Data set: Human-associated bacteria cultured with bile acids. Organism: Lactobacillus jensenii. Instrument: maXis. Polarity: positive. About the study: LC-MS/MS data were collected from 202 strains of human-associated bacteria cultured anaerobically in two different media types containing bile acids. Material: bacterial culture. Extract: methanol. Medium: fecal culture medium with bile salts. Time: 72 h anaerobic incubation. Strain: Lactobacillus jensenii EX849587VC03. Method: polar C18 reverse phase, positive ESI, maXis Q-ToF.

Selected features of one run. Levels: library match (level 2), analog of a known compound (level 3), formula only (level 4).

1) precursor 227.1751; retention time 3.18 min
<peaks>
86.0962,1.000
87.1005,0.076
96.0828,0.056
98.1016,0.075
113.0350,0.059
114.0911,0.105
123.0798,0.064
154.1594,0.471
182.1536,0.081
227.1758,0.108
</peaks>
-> The ion is C12H23N2O2+. Likely class: Carboxylic acids and derivatives.
Chance of each structure: Leucylleucine, CC(C)CC(N)C(=O)NC(CC(C)C)C(=O)O as [M+H-H2O]+: 0.26; Cyclo-(Leu-Ile), CCC(C)C1N=C(O)C(CC(C)C)N=C1O as [M+H]+: 0.06; Cyclo(L-leucyl-leucyl), CC(C)CC1NC(=O)C(CC(C)C)NC1=O as [M+H]+: 0.06; none of these: 0.62

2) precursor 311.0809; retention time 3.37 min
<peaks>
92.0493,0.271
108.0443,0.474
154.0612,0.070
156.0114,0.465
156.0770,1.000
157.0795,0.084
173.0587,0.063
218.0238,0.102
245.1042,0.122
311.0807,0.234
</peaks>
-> Sulfadimethoxine, C12H14N4O4S, [M+H]+, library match (level 2). SMILES COc1cc(NS(=O)(=O)c2ccc(N)cc2)nc(OC)n1 Could also be Sulfadoxine (COc1ncnc(NS(=O)(=O)c2ccc(N)cc2)c1OC). Belongs to Benzenoids > Benzene and substituted derivatives.

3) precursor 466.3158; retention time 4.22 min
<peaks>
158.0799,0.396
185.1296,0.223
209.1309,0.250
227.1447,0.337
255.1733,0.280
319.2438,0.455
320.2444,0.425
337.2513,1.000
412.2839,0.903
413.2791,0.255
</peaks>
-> The ion is C26H44NO6+. Likely class: Steroids and steroid derivatives.

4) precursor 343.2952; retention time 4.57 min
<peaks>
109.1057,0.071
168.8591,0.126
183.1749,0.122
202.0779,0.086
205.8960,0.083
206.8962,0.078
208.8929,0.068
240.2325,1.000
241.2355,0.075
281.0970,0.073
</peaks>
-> The ion is C19H39N2O3+. Likely class: Carboxylic acids and derivatives.

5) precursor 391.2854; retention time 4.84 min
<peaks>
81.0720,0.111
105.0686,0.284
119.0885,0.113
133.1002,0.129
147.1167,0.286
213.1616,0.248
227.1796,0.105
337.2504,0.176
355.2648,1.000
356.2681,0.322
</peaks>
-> The ion is C24H39O4+. Likely class: Steroids and steroid derivatives.

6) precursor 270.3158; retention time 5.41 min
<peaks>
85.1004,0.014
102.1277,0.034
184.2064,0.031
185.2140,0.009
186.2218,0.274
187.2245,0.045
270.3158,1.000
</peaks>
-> The ion is C18H40N+. Likely class: Organonitrogen compounds.

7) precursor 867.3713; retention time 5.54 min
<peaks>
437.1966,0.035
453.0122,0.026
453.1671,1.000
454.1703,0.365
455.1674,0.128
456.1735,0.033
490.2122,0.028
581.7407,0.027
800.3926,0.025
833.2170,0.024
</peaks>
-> No annotation.

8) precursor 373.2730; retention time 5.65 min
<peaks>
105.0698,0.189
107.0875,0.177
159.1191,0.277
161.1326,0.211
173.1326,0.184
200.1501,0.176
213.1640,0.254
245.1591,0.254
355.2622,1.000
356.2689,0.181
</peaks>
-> The ion is C24H37O3+. Likely class: Steroids and steroid derivatives.

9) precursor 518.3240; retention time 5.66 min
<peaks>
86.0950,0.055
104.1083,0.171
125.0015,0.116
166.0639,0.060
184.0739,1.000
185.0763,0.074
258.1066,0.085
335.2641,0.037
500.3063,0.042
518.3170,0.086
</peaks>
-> lysophosphatidylcholine; LPC 18:3; C26H48NO7P; [M+H]+. The chain is known only by its carbons and double bonds.

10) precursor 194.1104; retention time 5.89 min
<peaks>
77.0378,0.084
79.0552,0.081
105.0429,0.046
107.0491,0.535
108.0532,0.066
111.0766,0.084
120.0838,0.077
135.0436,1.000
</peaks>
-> Unassigned.

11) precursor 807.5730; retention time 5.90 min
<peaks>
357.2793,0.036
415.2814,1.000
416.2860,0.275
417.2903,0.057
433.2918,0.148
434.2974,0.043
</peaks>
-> Peaks explained: 433.2918 C24H42NaO5+, 415.2814 C24H40NaO4+. The ion is C48H80NaO8+. Likely class: Steroids and steroid derivatives.

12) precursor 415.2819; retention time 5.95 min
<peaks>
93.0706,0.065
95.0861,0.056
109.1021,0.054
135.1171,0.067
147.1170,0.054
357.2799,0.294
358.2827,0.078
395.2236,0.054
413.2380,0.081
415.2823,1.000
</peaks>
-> The ion is C24H40NaO4+. Likely class: Steroids and steroid derivatives.

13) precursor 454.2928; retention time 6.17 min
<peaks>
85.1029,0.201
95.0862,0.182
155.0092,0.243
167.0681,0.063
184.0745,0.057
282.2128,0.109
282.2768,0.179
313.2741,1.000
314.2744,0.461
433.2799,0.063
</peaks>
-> The ion is C21H45NO7P+. Likely class: Glycerophospholipids.

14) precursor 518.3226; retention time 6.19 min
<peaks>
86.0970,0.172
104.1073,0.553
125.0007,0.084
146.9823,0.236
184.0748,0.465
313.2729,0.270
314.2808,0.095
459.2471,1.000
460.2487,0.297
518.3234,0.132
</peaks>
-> [M+Na]+ of C24H50NO7P. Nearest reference: LPC 16:0; the fit is partial. Compound class: lysophosphatidylcholine.

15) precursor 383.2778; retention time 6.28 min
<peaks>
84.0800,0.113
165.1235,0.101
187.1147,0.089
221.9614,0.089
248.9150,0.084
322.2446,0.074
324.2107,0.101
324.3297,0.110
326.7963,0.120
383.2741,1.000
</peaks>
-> Unknown.

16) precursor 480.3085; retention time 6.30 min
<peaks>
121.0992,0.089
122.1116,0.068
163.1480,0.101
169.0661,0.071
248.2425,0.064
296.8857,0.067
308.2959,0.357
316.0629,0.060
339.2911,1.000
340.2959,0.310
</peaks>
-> [M+H]+ of LPE 18:1, C23H46NO7P (rule-based lipid annotation).

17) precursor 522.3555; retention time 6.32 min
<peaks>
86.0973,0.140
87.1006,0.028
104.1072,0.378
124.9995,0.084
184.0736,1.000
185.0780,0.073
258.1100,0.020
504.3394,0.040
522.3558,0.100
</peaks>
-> lysophosphatidylcholine; LPC 18:1; C26H52NO7P; [M+H]+. Double-bond position and branching are not determined.

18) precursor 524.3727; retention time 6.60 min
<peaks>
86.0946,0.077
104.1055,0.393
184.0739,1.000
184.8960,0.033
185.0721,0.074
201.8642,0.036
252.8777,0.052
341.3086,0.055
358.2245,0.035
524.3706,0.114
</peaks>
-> Level 3: LPC 18:0 | C26H54NO7P | [M+H]+.

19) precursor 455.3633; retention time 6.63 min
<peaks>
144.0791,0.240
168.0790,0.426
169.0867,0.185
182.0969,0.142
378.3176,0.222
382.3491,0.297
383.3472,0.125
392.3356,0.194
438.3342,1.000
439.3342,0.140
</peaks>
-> C29H47N2O2+; most likely C29H46N2O2 as [M+H]+. No structure assigned.
Chance of each structure for C29H46N2O2 [M+H]+: CCCCCCCCCCCCCCCCCC1NC(C(=O)O)Cc2c1[nH]c1ccccc21 (in silico): 0.20; none of these: 0.80

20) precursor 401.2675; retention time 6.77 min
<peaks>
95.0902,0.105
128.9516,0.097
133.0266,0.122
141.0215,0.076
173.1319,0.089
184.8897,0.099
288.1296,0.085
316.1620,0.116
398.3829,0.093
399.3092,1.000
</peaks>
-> Unknown.

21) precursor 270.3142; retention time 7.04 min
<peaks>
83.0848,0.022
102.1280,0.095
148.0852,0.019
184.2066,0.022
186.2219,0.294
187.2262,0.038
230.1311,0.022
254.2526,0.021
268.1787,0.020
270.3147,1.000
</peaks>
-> The ion is C18H40N+. Likely class: Organonitrogen compounds.
